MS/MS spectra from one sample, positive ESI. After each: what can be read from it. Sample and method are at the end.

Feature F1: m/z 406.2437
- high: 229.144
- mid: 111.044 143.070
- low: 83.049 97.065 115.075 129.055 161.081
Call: Ion C19H36NO8+, likely [M+NH4]+ of C19H32O8; structure open. (p = 0.99). Elutes at 9.9 min.
Structure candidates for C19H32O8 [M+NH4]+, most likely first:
  COC(=O)CCCCC(=O)OCC(C)(C)COC(=O)CCCCC(=O)OC (in silico) 0.12
  something else 0.88
Assigned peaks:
  111.044 = C6H7O2+
  115.075 = C6H11O2+
  129.055 = C6H9O3+
  143.070 = C7H11O3+
  161.081 = C7H13O4+
  229.144 = C12H21O4+

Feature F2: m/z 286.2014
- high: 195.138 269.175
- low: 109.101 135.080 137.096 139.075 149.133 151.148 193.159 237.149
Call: Composition C15H28NO4+; not identified further. (p = 1.00). Elutes at 9.9 min.
Assigned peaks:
  109.101 = C8H13+
  135.080 = C9H11O+
  137.096 = C9H13O+
  139.075 = C8H11O2+
  149.133 = C11H17+
  151.148 = C11H19+
  193.159 = C13H21O+ (loss of C2H7NO3)
  195.138 = C12H19O2+ (loss of C3H9NO2)
  237.149 = C14H21O3+ (loss of CH7NO)
  269.175 = C15H25O4+ (loss of NH3)

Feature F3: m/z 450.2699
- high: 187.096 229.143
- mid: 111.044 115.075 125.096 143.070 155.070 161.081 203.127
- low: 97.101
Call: Ion C21H40NO9+, likely [M+NH4]+ of C21H36O9; structure open. (p = 0.99). Elutes at 9.9 min.
Assigned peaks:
  97.101 = C7H13+
  111.044 = C6H7O2+
  115.075 = C6H11O2+
  125.096 = C8H13O+
  143.070 = C7H11O3+
  155.070 = C8H11O3+
  161.081 = C7H13O4+
  187.096 = C9H15O4+
  203.127 = C10H19O4+
  229.143 = C12H21O4+

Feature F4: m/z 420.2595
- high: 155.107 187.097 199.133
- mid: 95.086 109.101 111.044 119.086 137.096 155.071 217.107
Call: Ion C20H38NO8+, likely [M+NH4]+ of C20H34O8; structure open. (p = 0.98). Elutes at 9.9 min.
Assigned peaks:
  95.086 = C7H11+
  109.101 = C8H13+
  111.044 = C6H7O2+
  119.086 = C9H11+
  137.096 = C9H13O+
  155.071 = C8H11O3+
  155.107 = C9H15O2+
  187.097 = C9H15O4+
  199.133 = C11H19O3+
  217.107 = C10H17O5+

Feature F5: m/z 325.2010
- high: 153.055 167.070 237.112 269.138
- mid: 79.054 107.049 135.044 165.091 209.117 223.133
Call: Composition C18H29O5+; not identified further. (p = 0.99). Elutes at 9.9 min.
Assigned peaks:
  79.054 = C6H7+
  107.049 = C7H7O+
  135.044 = C8H7O2+
  153.055 = C8H9O3+
  165.091 = C10H13O2+
  167.070 = C9H11O3+
  209.117 = C12H17O3+
  223.133 = C13H19O3+
  237.112 = C13H17O4+ (loss of C5H12O)
  269.138 = C14H21O5+ (loss of C4H8)

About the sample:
Source given for the study: environmental samples
Acquired on: Q Exactive
Study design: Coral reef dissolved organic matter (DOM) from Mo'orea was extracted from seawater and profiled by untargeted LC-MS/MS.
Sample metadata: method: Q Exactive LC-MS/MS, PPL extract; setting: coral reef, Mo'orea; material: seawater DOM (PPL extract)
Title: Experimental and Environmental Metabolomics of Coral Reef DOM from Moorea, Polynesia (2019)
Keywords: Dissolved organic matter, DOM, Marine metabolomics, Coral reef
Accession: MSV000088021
